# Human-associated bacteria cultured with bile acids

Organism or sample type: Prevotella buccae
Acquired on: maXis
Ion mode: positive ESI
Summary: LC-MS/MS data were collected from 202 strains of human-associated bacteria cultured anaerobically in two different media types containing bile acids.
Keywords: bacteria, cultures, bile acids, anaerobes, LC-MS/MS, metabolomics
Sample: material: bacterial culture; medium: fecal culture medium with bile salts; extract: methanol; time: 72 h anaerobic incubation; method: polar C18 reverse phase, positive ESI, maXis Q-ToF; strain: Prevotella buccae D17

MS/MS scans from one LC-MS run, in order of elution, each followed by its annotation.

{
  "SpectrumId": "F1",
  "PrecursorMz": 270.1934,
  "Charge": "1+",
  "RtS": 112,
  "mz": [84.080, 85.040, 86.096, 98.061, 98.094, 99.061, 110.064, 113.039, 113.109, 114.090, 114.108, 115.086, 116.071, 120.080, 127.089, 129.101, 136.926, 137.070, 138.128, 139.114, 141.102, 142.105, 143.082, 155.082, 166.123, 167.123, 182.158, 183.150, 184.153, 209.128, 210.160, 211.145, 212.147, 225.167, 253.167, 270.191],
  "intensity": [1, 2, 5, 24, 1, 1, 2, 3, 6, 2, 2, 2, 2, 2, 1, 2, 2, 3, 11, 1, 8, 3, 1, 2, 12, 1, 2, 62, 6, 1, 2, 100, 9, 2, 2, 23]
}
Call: Likely formula C12H23N5O2 ([M+H]+, ion C12H24N5O2+). Likely class: Carboxylic acids and derivatives.
Peak assignments: 98.061 = C5H8NO+ loss of C7H16N4O; 138.128 = C9H16N+ loss of C3H8N4O2; 141.102 = C7H13N2O+ loss of C5H11N3O; 166.123 = C10H16NO+ loss of C2H8N4O; 183.150 = C10H19N2O+ loss of C2H5N3O; 211.145 = C11H19N2O2+ loss of CH5N3; 270.191 = C12H24N5O2+ (precursor)
Ranked candidates for C12H23N5O2 [M+H]+: cyclo(L-Leu-Arg), CC(C)CC1NC(=O)C(CCCNC(=N)N)NC1=O: 0.44; CCC(C)C1NC(=O)C(CCCNC(=N)N)NC1=O (in silico): 0.07; something else: 0.49

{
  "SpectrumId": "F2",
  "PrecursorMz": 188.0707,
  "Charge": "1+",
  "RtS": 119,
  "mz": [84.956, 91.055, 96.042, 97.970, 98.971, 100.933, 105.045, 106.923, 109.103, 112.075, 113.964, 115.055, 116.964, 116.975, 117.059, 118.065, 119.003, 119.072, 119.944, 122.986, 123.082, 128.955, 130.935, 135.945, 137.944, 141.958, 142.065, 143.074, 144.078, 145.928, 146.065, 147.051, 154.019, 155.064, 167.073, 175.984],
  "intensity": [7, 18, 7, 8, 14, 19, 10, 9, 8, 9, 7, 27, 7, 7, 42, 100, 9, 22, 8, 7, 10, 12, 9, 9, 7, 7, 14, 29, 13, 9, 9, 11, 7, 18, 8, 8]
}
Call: Composition C11H10NO2+; not identified further.
Peak assignments: 91.055 = C7H7+ loss of C4H3NO2; 115.055 = C9H7+ loss of C2H3NO2; 118.065 = C8H8N+ loss of C3H2O2; 119.072 = C8H9N+•; 142.065 = C10H8N+ loss of CH2O2; 143.074 = C10H9N+•

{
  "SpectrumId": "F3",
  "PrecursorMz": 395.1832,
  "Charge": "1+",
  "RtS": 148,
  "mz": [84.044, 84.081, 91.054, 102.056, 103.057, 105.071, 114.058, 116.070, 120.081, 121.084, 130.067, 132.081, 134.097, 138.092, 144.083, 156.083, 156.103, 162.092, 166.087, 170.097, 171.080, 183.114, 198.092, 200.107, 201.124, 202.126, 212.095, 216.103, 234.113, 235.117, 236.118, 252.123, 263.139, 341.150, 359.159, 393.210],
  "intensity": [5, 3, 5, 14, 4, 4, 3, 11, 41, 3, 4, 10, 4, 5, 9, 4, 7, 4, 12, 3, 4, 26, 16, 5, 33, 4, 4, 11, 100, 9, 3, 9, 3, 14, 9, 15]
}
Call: Likely formula C19H26N2O7 ([M+H]+, ion C19H27N2O7+). Likely class: Carboxylic acids and derivatives.
Peak assignments: 84.044 = C4H6NO+; 91.054 = C7H7+; 102.056 = C4H8NO2+; 120.081 = C8H10N+; 132.081 = C9H10N+; 138.092 = C8H12NO+; 156.103 = C8H14NO2+; 162.092 = C10H12NO+; 166.087 = C9H12NO2+; 183.114 = C9H15N2O2+; 198.092 = C13H12NO+ loss of C6H15NO6; 200.107 = C13H14NO+ loss of C6H13NO6; 201.124 = C9H17N2O3+ loss of C10H10O4; 216.103 = C13H14NO2+ loss of C6H13NO5; 234.113 = C13H16NO3+ loss of C6H11NO4; 252.123 = C13H18NO4+ loss of C6H9NO3; 341.150 = C19H21N2O4+ loss of 3 H2O; 359.159 = C19H23N2O5+ loss of 2 H2O

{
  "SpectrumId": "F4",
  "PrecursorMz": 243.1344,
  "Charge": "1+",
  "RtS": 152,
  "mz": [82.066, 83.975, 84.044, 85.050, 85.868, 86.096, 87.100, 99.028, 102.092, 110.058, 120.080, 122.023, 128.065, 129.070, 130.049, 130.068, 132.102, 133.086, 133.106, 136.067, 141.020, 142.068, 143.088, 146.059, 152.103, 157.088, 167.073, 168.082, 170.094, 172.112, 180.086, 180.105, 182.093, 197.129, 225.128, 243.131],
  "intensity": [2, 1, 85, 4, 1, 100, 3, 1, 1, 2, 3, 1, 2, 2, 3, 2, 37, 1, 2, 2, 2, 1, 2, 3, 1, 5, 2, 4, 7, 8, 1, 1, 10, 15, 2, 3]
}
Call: Composition C11H19N2O4+; not identified further. Likely class: Carboxylic acids and derivatives.
Peak assignments: 84.044 = C4H6NO+ loss of C7H13NO3; 86.096 = C5H12N+ loss of C6H7NO4; 132.102 = C6H14NO2+ loss of C5H5NO2; 197.129 = C10H17N2O2+ loss of CH2O2

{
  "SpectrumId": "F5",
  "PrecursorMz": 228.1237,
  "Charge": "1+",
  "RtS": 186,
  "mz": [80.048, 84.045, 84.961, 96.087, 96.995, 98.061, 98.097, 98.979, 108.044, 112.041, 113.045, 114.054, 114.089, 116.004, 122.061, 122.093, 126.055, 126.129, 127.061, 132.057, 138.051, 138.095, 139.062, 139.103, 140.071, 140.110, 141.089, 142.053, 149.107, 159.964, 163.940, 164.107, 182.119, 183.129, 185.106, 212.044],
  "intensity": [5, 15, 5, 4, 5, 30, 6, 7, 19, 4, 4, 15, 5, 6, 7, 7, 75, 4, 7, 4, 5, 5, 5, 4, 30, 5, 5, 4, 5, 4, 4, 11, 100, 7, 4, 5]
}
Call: Likely formula C11H17NO4 ([M+H]+, ion C11H18NO4+). Likely class: Carboxylic acids and derivatives.
Peak assignments: 84.045 = C4H6NO+ loss of C7H12O3; 98.061 = C5H8NO+ loss of C6H10O3; 98.097 = C6H12N+ loss of C5H6O4; 108.044 = C6H6NO+ loss of C5H12O3; 122.061 = C7H8NO+ loss of C4H10O3; 126.055 = C6H8NO2+ loss of C5H10O2; 140.071 = C7H10NO2+ loss of C4H8O2; 164.107 = C10H14NO+ loss of CH2O2 + H2O; 182.119 = C10H16NO2+ loss of CH2O2

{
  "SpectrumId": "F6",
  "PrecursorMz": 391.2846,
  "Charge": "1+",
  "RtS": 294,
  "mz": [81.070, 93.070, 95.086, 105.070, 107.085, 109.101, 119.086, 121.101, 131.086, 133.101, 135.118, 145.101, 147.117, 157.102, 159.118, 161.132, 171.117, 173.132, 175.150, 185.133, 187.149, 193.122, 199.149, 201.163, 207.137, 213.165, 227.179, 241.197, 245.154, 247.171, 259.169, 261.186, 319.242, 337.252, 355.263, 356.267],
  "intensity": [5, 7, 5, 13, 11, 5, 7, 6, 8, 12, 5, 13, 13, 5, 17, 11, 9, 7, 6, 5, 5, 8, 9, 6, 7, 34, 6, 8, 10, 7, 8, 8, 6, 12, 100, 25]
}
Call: Putatively cholic acid (C24H40O5, [M+H-H2O]+): CC(CCC(=O)O)C1CCC2C3C(O)CC4CC(O)CCC4(C)C3CC(O)C12C Ambiguous: CC(CCC(=O)O)C1CCC2(O)C3C(O)CC4CC(O)CCC4(C)C3CCC12C fits too. Belongs to Steroids and steroid derivatives.
Peak assignments: 95.086 = C7H11+; 105.070 = C8H9+; 107.085 = C8H11+; 109.101 = C8H13+; 119.086 = C9H11+; 121.101 = C9H13+; 131.086 = C10H11+; 133.101 = C10H13+; 135.118 = C10H15+; 147.117 = C11H15+; 157.102 = C12H13+; 159.118 = C12H15+; 161.132 = C12H17+; 171.117 = C13H15+; 185.133 = C14H17+; 187.149 = C14H19+; 193.122 = C12H17O2+ loss of C12H22O2; 199.149 = C15H19+ loss of C9H20O4; 201.163 = C15H21+ loss of C9H18O4; 207.137 = C13H19O2+ loss of C11H20O2; 213.165 = C16H21+ loss of C8H18O4; 227.179 = C17H23+ loss of C7H16O4; 241.197 = C18H25+ loss of C6H14O4; 245.154 = C16H21O2+ loss of C8H18O2; 247.171 = C16H23O2+ loss of C8H16O2; 259.169 = C17H23O2+ loss of C7H16O2; 261.186 = C17H25O2+ loss of C7H14O2; 319.242 = C24H31+ loss of H8O4; 337.252 = C24H33O+ loss of 3 H2O; 355.263 = C24H35O2+ loss of 2 H2O

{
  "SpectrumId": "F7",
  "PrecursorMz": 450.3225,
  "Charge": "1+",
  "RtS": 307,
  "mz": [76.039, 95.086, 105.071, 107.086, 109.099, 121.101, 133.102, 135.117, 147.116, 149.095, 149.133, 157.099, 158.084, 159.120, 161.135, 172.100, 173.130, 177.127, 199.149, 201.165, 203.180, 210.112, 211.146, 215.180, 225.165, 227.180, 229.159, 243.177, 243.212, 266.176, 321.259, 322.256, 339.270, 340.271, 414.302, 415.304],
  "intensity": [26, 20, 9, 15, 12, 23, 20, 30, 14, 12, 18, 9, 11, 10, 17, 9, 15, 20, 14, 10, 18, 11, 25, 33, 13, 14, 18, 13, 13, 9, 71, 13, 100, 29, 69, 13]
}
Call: [M+H]+ of C26H43NO5. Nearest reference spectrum Glycoursodeoxycholic acid, CC(CCC(=O)NCC(=O)O)C1CCC2C3C(O)CC4CC(O)CCC4(C)C3CCC12C; the fit is partial, so an isomer is as likely. The isomer glycodeoxycholic acid (CC(CCC(=O)NCC(=O)O)C1CCC2C3CCC4CC(O)CCC4(C)C3CC(O)C12C) fits about as well. Belongs to Lipids and lipid-like molecules > Steroids and steroid derivatives.
Peak assignments: 76.039 = C2H6NO2+; 95.086 = C7H11+; 105.071 = C8H9+; 107.086 = C8H11+; 121.101 = C9H13+; 133.102 = C10H13+; 135.117 = C10H15+; 149.133 = C11H17+; 199.149 = C15H19+; 201.165 = C15H21+; 203.180 = C15H23+; 215.180 = C16H23+; 225.165 = C17H21+; 227.180 = C17H23+; 229.159 = C16H21O+; 243.212 = C18H27+; 321.259 = C24H33+ loss of C2H11NO5; 339.270 = C24H35O+ loss of C2H9NO4; 414.302 = C26H40NO3+ loss of 2 H2O

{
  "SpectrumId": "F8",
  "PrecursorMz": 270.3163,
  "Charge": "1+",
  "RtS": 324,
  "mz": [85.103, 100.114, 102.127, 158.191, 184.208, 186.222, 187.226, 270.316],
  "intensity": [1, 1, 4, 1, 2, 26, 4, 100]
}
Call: Composition C18H40N+; not identified further. Likely class: Organonitrogen compounds.
Peak assignments: 102.127 = C6H16N+ loss of C12H24; 186.222 = C12H28N+ loss of C6H12; 270.316 = C18H40N+ (precursor)

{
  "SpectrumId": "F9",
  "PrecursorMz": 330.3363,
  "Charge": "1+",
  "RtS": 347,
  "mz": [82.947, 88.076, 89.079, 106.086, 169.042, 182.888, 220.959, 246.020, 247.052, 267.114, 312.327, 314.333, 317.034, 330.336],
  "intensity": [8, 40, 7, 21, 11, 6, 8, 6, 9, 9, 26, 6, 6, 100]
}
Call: Composition C20H44NO2+; not identified further.
Peak assignments: 88.076 = C4H10NO+; 106.086 = C4H12NO2+; 312.327 = C20H42NO+ loss of H2O; 330.336 = C20H44NO2+ (precursor)
Ranked candidates: eicosanoate, CCCCCCCCCCCCCCCCCCCC(=O)O as [M+NH4]+: 0.30; 2-[hexadecyl(2-hydroxyethyl)amino]ethanol, CCCCCCCCCCCCCCCCN(CCO)CCO as [M+H]+: 0.05; something else: 0.65

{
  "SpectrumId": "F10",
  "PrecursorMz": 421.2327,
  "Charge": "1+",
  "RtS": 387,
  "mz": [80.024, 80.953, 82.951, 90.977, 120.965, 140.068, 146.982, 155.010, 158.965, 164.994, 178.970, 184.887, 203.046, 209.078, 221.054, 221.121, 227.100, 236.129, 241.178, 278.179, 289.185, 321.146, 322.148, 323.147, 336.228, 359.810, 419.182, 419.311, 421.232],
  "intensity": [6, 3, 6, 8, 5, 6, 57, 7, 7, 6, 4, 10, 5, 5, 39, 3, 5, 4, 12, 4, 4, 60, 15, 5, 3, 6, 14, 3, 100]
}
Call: Formula C18H39O7P, ion [M+Na]+. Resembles Tri(butoxyethyl)phosphate (CCCCOCCOP(=O)(OCCOCCCC)OCCOCCCC) but not peak for peak; possibly an isomer. Class: Organic acids and derivatives / Organic phosphoric acids and derivatives.
Peak assignments: 146.982 = C2H5NaO4P+; 221.054 = C6H15NaO5P+; 241.178 = C12H26NaO3+ loss of C6H13O4P; 321.146 = C12H27NaO6P+ loss of C6H12O; 421.232 = C18H39NaO7P+ (precursor)

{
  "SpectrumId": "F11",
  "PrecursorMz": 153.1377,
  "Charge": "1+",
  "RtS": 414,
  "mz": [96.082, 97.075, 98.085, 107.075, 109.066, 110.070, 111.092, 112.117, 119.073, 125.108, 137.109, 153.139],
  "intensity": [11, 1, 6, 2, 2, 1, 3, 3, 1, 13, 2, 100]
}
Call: Composition C9H17N2+; not identified further. Likely class: Azepanes.
Peak assignments: 96.082 = C6H10N+ loss of C3H7N; 111.092 = C6H11N2+ loss of C3H6; 125.108 = C7H13N2+ loss of C2H4; 153.139 = C9H17N2+ (precursor)
